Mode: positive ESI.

{"spectrum": "F1", "precursor_mz": 130.0488, "energy": 20, "precursor_charge": "1+", "mzs": [84.0447,85.0491,86.0965,130.0501], "intensities": [1.000,0.052,0.033,0.106], "assignment": ["C4H6NO+","","","C5H8NO3+ (precursor)"]}
-> The ion is C5H8NO3+. May be an in-source fragment. Eluted at 452 s.

{"spectrum": "F2", "precursor_mz": 496.3387, "energy": 20, "precursor_charge": "1+", "mzs": [86.0964,104.1072,105.1111,184.0721,185.0762,478.3301,496.3405], "intensities": [0.034,0.704,0.039,0.902,0.058,0.059,1.000], "assignment": ["","C5H14NO+","","C5H15NO4P+","","C24H49NO6P+","C24H51NO7P+ (precursor)"]}
-> The ion is C24H51NO7P+. Eluted at 452 s.

{"spectrum": "F3", "precursor_mz": 524.3720, "energy": 20, "precursor_charge": "1+", "mzs": [86.0964,104.1072,105.1116,184.0718,185.0764,506.3616,507.3654,522.3571,524.3715], "intensities": [0.025,0.667,0.037,0.723,0.053,0.051,0.022,0.236,1.000], "assignment": ["","C5H14NO+","","C5H15NO4P+","","C26H53NO6P+","","","C26H55NO7P+ (precursor)"]}
-> The ion is C26H55NO7P+. Eluted at 452 s.

{"spectrum": "F4", "precursor_mz": 259.0928, "energy": 20, "precursor_charge": "1+", "mzs": [84.0442,130.0492,131.0527], "intensities": [0.406,1.000,0.051], "assignment": ["C4H6NO+","C5H8NO3+",""]}
-> The ion is C10H15N2O6+. Eluted at 456 s.

{"spectrum": "F5", "precursor_mz": 244.1331, "energy": 20, "precursor_charge": "1+", "mzs": [114.0667,157.1002,183.1017,188.0704,198.1266,244.1325], "intensities": [0.227,0.299,0.235,0.206,0.995,1.000], "assignment": ["","C12H13+","","C11H10NO2+","C14H16N+","C15H18NO2+ (precursor)"]}
-> The ion is C15H18NO2+. Eluted at 456 s.
Ranked candidates: Cc1cc(C)c2c(c1)C1C=CCC1C(C(=O)O)N2 as [M+H]+ 0.07 | Monaprenylindole A, CC(C)=CCc1ccc2c(CC(=O)O)c[nH]c2c1 as [M+H]+ 0.05 | Ximoprofen, CC(C(=O)O)c1ccc(C2CCCC(=NO)C2)cc1 as [M+H-H2O]+ 0.05 | something else 0.83

{"spectrum": "F6", "precursor_mz": 130.0489, "energy": 20, "precursor_charge": "1+", "mzs": [84.0445,85.0486,130.0495], "intensities": [1.000,0.051,0.092], "assignment": ["C4H6NO+","","C5H8NO3+ (precursor)"]}
-> The ion is C5H8NO3+. Likely class: Carboxylic acids and derivatives. May be an in-source fragment. Eluted at 458 s.

{"spectrum": "F7", "precursor_mz": 130.0493, "energy": 20, "precursor_charge": "1+", "mzs": [84.0445,85.0480,130.0495], "intensities": [1.000,0.059,0.090], "assignment": ["C4H6NO+","","C5H8NO3+ (precursor)"]}
-> The ion is C5H8NO3+. May be an in-source fragment. Eluted at 464 s.

{"spectrum": "F8", "precursor_mz": 328.1392, "energy": 20, "precursor_charge": "1+", "mzs": [85.0282,120.0807,162.0900,166.0851,208.0966,310.1295], "intensities": [0.390,0.783,0.479,1.000,0.655,0.346], "assignment": ["C4H5O2+","C8H10N+","C10H12NO+","C9H12NO2+","C11H14NO3+","C15H20NO6+"]}
-> Ion C15H22NO7+, likely [M+H]+ of C15H21NO7; structure open. Eluted at 465 s.
Ranked candidates for C15H21NO7 [M+H]+: O=C(O)C(Cc1ccccc1)NC1OC(CO)C(O)C(O)C1O (in silico) 0.20 | something else 0.80

{"spectrum": "F9", "precursor_mz": 132.1013, "energy": 20, "precursor_charge": "1+", "mzs": [84.0445,84.0804,85.0481,132.1013], "intensities": [0.549,0.122,0.079,1.000], "assignment": ["C4H6NO+","C5H10N+","","C6H14NO2+ (precursor)"]}
-> The ion is C6H14NO2+. Eluted at 475 s.
Ranked candidates: Ethyl crotonate, CC=CC(=O)OCC as [M+NH4]+ 0.26 | 5,6-dimethyl-1,3-oxazinan-4-ol, CC1OCNC(O)C1C as [M+H]+ 0.03 | something else 0.71

{"spectrum": "F10", "precursor_mz": 187.0698, "energy": 20, "precursor_charge": "1+", "mzs": [76.0396,84.0444,85.0494,99.0553,130.0507,187.0706], "intensities": [0.094,1.000,0.043,0.052,0.047,0.038], "assignment": ["C2H6NO2+","C4H6NO+","","C4H7N2O+","C5H8NO3+","C7H11N2O4+ (precursor)"]}
-> The ion is C7H11N2O4+. Eluted at 475 s.
Ranked candidates for C7H10N2O4 [M+H]+: NCC(=O)N1C(=O)CCC1C(=O)O (in silico) 0.14 | Pyroglutamylglycine, O=C(O)CNC(=O)C1CCC(O)=N1 0.05 | something else 0.81

{"spectrum": "F11", "precursor_mz": 187.0704, "energy": 20, "precursor_charge": "1+", "mzs": [76.0395,84.0446,85.0480,99.0551,130.0489,187.0700], "intensities": [0.155,1.000,0.046,0.040,0.033,0.031], "assignment": ["C2H6NO2+","C4H6NO+","","C4H7N2O+","","C7H11N2O4+ (precursor)"]}
-> The ion is C7H11N2O4+. Eluted at 476 s.
Ranked candidates for C7H10N2O4 [M+H]+: NCC(=O)N1C(=O)CCC1C(=O)O (in silico) 0.14 | Pyroglutamylglycine, O=C(O)CNC(=O)C1CCC(O)=N1 0.05 | something else 0.81

{"spectrum": "F12", "precursor_mz": 187.0705, "energy": 20, "precursor_charge": "1+", "mzs": [76.0393,84.0444,85.0482], "intensities": [0.150,1.000,0.056], "assignment": ["C2H6NO2+","C4H6NO+",""]}
-> The ion is C7H11N2O4+. Likely class: Carboxylic acids and derivatives. Eluted at 479 s.
Ranked candidates for C7H10N2O4 [M+H]+: NCC(=O)N1C(=O)CCC1C(=O)O (in silico) 0.14 | Pyroglutamylglycine, O=C(O)CNC(=O)C1CCC(O)=N1 0.05 | something else 0.81

{"spectrum": "F13", "precursor_mz": 130.0853, "energy": 20, "precursor_charge": "1+", "mzs": [73.0654,84.0444,84.0810,85.0840,130.0853], "intensities": [0.101,0.524,1.000,0.101,0.237], "assignment": ["C4H9O+","C4H6NO+","C5H10N+","","C6H12NO2+ (precursor)"]}
-> Ion C6H12NO2+, likely [M+H]+ of C6H11NO2; structure open. Eluted at 480 s.
Ranked candidates for C6H11NO2 [M+H]+: Pipecolic acid, O=C(O)C1CCCCN1 0.17 | N-Methyl-L-proline, CN1CCCC1C(=O)O 0.05 | cycloleucine, NC1(C(=O)O)CCCC1 0.05 | something else 0.73

{"spectrum": "F14", "precursor_mz": 373.1359, "energy": 20, "precursor_charge": "1+", "mzs": [76.0394,84.0444,169.0588,187.0701,188.0751], "intensities": [0.161,0.346,0.039,1.000,0.088], "assignment": ["C2H6NO2+","C4H6NO+","","C7H11N2O4+",""]}
-> The ion is C14H21N4O8+. This ion alone may not settle the call. Eluted at 486 s.

{"spectrum": "F15", "precursor_mz": 130.0852, "energy": 20, "precursor_charge": "1+", "mzs": [67.0544,84.0806,85.0842,130.0858], "intensities": [0.039,1.000,0.082,0.138], "assignment": ["","C5H10N+","","C6H12NO2+ (precursor)"]}
-> Ion C6H12NO2+, likely [M+H]+ of C6H11NO2; structure open. Eluted at 496 s.
Ranked candidates for C6H11NO2 [M+H]+: Pipecolic acid, O=C(O)C1CCCCN1 0.18 | cycloleucine, NC1(C(=O)O)CCCC1 0.08 | something else 0.74

{"spectrum": "F16", "precursor_mz": 130.0852, "energy": 20, "precursor_charge": "1+", "mzs": [67.0543,73.0653,84.0808,85.0836,130.0857], "intensities": [0.046,0.032,1.000,0.057,0.137], "assignment": ["C5H7+","","C5H10N+","","C6H12NO2+ (precursor)"]}
-> Ion C6H12NO2+, likely [M+H]+ of C6H11NO2; structure open. Eluted at 502 s.
Ranked candidates for C6H11NO2 [M+H]+: Pipecolic acid, O=C(O)C1CCCCN1 0.18 | cycloleucine, NC1(C(=O)O)CCCC1 0.08 | something else 0.74

{"spectrum": "F17", "precursor_mz": 524.3629, "energy": 20, "precursor_charge": "1+", "mzs": [104.1071,105.1106,184.0720,185.0768,258.1088,506.3615,522.3568], "intensities": [1.000,0.072,0.930,0.090,0.034,0.086,0.338], "assignment": ["C5H14NO+","","C5H15NO4P+","","","C26H53NO6P+",""]}
-> The ion is C26H55NO7P+. Eluted at 520 s.

{"spectrum": "F18", "precursor_mz": 166.0853, "energy": 20, "precursor_charge": "1+", "mzs": [79.0540,93.0700,103.0545,104.0701,107.0493,120.0804,121.0838], "intensities": [0.044,0.040,0.274,0.031,0.033,1.000,0.092], "assignment": ["C6H7+ from *c1ccccc1","","C8H7+","","","C8H10N+ phenylalanine immonium",""]}
-> Phenylalanine, NC(Cc1ccccc1)C(=O)O; C9H11NO2, [M+H]+. No standard was run. Eluted at 524 s.
Ranked candidates for C9H11NO2 [M+H]+: Phenylalanine, NC(Cc1ccccc1)C(=O)O 0.95 | something else 0.05

{"spectrum": "F19", "precursor_mz": 212.0947, "energy": 20, "precursor_charge": "1+", "mzs": [72.0801,90.0914,123.0104,212.0939], "intensities": [0.186,0.231,0.142,1.000], "assignment": ["C4H10N+","C4H12NO+","C3H7O3S+","C7H18NO4S+ (precursor)"]}
-> The ion is C7H18NO4S+. Eluted at 525 s.
Ranked candidates for C7H17NO4S [M+H]+: C[N+](C)(CCO)CCCS(=O)(=O)[O-] 0.30 | something else 0.70

{"spectrum": "F20", "precursor_mz": 166.0850, "energy": 20, "precursor_charge": "1+", "mzs": [93.0695,103.0545,120.0802,121.0834], "intensities": [0.032,0.201,1.000,0.101], "assignment": ["","C8H7+","C8H10N+ phenylalanine immonium",""]}
-> Phenylalanine, NC(Cc1ccccc1)C(=O)O; C9H11NO2, [M+H]+. No standard was run. Eluted at 527 s.
Ranked candidates for C9H11NO2 [M+H]+: Phenylalanine, NC(Cc1ccccc1)C(=O)O 0.95 | something else 0.05

{"spectrum": "F21", "precursor_mz": 120.0802, "energy": 20, "precursor_charge": "1+", "mzs": [77.0383,91.0538,93.0693,95.0496,96.0517,103.0543,104.0577,105.0452,118.0648,118.0855,120.0804], "intensities": [0.179,0.260,0.101,0.104,0.037,0.823,0.079,0.315,0.044,0.135,1.000], "assignment": ["C6H5+","C7H7+","C7H9+","","","C8H7+","","","","","C8H10N+ (precursor)"]}
-> The ion is C8H10N+. May be an in-source fragment. Eluted at 527 s.

{"spectrum": "F22", "precursor_mz": 212.0948, "energy": 20, "precursor_charge": "1+", "mzs": [72.0808,90.0911,123.0103,168.0674,212.0935], "intensities": [0.146,0.217,0.218,0.094,1.000], "assignment": ["C4H10N+","C4H12NO+","C3H7O3S+","C5H14NO3S+","C7H18NO4S+ (precursor)"]}
-> The ion is C7H18NO4S+. Likely class: Organic sulfonic acids and derivatives. Eluted at 528 s.
Ranked candidates for C7H17NO4S [M+H]+: C[N+](C)(CCO)CCCS(=O)(=O)[O-] 0.30 | something else 0.70

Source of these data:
Organism or sample type: Homo sapiens
Instrument: Bruker Impact II QqTOF
Clinical group: compensated NAFLD-related cirrhosis
Method: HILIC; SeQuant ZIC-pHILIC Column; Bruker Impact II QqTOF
Material: serum
Run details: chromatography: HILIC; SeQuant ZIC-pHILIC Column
Data set: Cirrhosis-related metabolomics study
Accession: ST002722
